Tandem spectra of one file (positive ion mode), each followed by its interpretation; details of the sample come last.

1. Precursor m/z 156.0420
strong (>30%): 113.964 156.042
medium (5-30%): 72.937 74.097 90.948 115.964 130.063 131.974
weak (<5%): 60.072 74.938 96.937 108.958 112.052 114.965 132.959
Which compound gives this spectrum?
Unknown. Observed at 3.2 min.

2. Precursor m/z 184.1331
strong (>30%): 184.133 [C10H18NO2+ (precursor)]
medium (5-30%): 83.049 [C5H7O+] 84.960 156.138 [C9H18NO+ (loss of CO)]
weak (<5%): 55.055 [C4H7+] 57.070 [C4H9+] 72.081 [C4H10N+] 100.075 [C5H10NO+ (loss of C5H8O)] 100.914 102.970 125.939 139.075 [C8H11O2+ (loss of C2H7N)] 156.102 [C8H14NO2+ (loss of C2H4)]
Identity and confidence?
Composition C10H18NO2+; not identified further. Observed at 3.3 min.

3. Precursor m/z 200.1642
strong (>30%): 57.070 [C4H9+] 60.045 [C2H6NO+] 74.097 [C4H12N+] 85.065 [C5H9O+] 100.076 [C5H10NO+] 144.102 [C7H14NO2+ (loss of C4H8)] 200.165 [C11H22NO2+ (precursor)]
medium (5-30%): 53.892 58.065 [C3H8N+] 103.075 [C5H11O2+ (loss of C6H11N)] 121.962 155.975 176.981
What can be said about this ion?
Composition C11H22NO2+; not identified further. Observed at 4.0 min.

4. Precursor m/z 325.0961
strong (>30%): 108.044 [C6H6NO+] 142.061 [C5H8N3O2+] 156.011 [C6H6NO2S+] 325.096 [C13H17N4O4S+ (precursor)]
medium (5-30%): 170.092 [C7H12N3O2+] 297.064 [C11H13N4O4S+ (loss of C2H4)]
weak (<5%): 56.010 64.978 68.050 [C4H6N+] 69.915 95.895 97.033 122.899 168.186 217.861 231.088 [C11H11N4O2+ (loss of C2H6O2S)] 259.119
Annotation?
Likely formula C13H16N4O4S ([M+H]+, ion C13H17N4O4S+). Likely class: Benzene and substituted derivatives. Observed at 4.1 min.
Candidates for C13H16N4O4S [M+H]+, with the chance of each: 0.09 CCOc1nc(NS(=O)(=O)c2ccc(N)cc2)cc(OC)n1 (in silico); 0.05 CCOc1cc(NS(=O)(=O)c2ccc(N)cc2)nc(OC)n1 (in silico); 0.03 CCOc1cc(OC)nc(NS(=O)(=O)c2ccc(N)cc2)n1 (in silico); 0.83 other

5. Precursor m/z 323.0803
strong (>30%): 243.087 [C12H11N4O2+ (loss of CH4O2S)] 244.095 [C12H12N4O2+•] 259.119 [C13H15N4O2+ (loss of O2S)] 305.070 [C13H13N4O3S+ (loss of H2O)]
medium (5-30%): 167.027 [C7H7N2OS+] 168.077 [C7H10N3O2+] 200.081 [C11H10N3O+] 242.093 [C13H12N3O2+ (loss of H3NO2S)] 257.102 [C13H13N4O2+ (loss of H2O2S)] 260.122 300.299 323.079 [C13H15N4O4S+ (precursor)]
weak (<5%): 70.980 72.044 [C3H6NO+] 124.022 [C6H6NS+] 267.070 293.187
What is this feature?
Likely formula C13H14N4O4S ([M+H]+, ion C13H15N4O4S+). Observed at 4.1 min.

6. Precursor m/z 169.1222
strong (>30%): 169.122 [C10H17O2+ (precursor)]
medium (5-30%): 109.101 [C8H13+ (loss of C2H4O2)] 113.060 [C6H9O2+ (loss of C4H8)] 128.951 146.961 151.112 [C10H15O+ (loss of H2O)]
weak (<5%): 67.054 [C5H7+] 81.070 [C6H9+ (loss of C4H8O2)] 88.968 92.049 95.049 99.056 101.059 107.085 [C8H11+ (loss of C2H6O2)] 109.077 110.104 123.080 127.075 [C7H11O2+ (loss of C3H6)] 127.112 [C8H15O+ (loss of C2H2O)]
What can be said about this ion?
Likely formula C10H16O2 ([M+H]+, ion C10H17O2+). Observed at 4.1 min.

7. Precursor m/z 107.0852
strong (>30%): 85.007 91.054 [C7H7+ (loss of CH4)] 105.070 107.085 [C8H11+ (precursor)]
medium (5-30%): 65.039 [C5H5+ (loss of C3H6)] 79.054 [C6H7+ (loss of C2H4)]
weak (<5%): 53.039 56.965 67.055 78.997 80.050 89.940 92.057 93.965 94.012 97.008
What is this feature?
Composition C8H11+; not identified further. Observed at 5.6 min.

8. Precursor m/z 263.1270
strong (>30%): 133.064 [C9H9O+]
medium (5-30%): 84.960 113.060 [C6H9O2+] 263.128 [C15H19O4+ (precursor)]
weak (<5%): 71.090 95.049 120.106
What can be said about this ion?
Composition C15H19O4+; not identified further. Observed at 5.9 min.

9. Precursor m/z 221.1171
strong (>30%): 156.969 161.096 [C11H13O+ (loss of C2H4O2)] 165.055 [C9H9O3+ (loss of C4H8)] 179.106 [C11H15O2+ (loss of C2H2O)] 221.117 [C13H17O3+ (precursor)]
medium (5-30%): 57.070 [C4H9+] 84.960 90.977 113.963 137.060 [C8H9O2+ (loss of C5H8O)] 138.959 175.112 [C12H15O+ (loss of CH2O2)] 203.107 [C13H15O2+ (loss of H2O)]
weak (<5%): 71.049 [C4H7O+] 72.937 151.075
What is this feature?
Composition C13H17O3+; not identified further. Observed at 6.4 min.
Candidates for C13H16O3 [M+H]+, with the chance of each: 0.12 1-(5-Acetyl-2-hydroxyphenyl)-3-methylbutan-1-one, CC(=O)c1ccc(O)c(C(=O)CC(C)C)c1; 0.88 other

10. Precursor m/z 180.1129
strong (>30%): 138.102 [C7H12N3+ (loss of C2H2O)] 180.112 [C9H14N3O+ (precursor)]
medium (5-30%): 56.050 [C3H6N+] 83.060 [C4H7N2+ (loss of C5H7NO)] 97.076 [C5H9N2+ (loss of C4H5NO)] 116.972 121.076 [C7H9N2+ (loss of C2H5NO)] 121.101 122.071 [C6H8N3+ (loss of C3H6O)] 125.081 135.091 [C8H11N2+ (loss of CH3NO)] 137.107 [C8H13N2+ (loss of HNCO)] 139.086 [C7H11N2O+ (loss of C2H3N)] 139.097 139.122 139.987 140.068 155.974 162.102 [C9H12N3+ (loss of H2O)] 163.086 [C9H11N2O+ (loss of NH3)] 163.098 164.081 [C8H10N3O+ (loss of CH4)]
Identity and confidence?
Composition C9H14N3O+; not identified further. Observed at 11.8 min.

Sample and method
MS platform: Q Exactive
Study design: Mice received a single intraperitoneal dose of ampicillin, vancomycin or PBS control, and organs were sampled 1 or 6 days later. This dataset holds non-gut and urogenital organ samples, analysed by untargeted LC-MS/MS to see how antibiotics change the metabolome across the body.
Run type: blank
Title: ABX 3D Mouse Plates 22-28
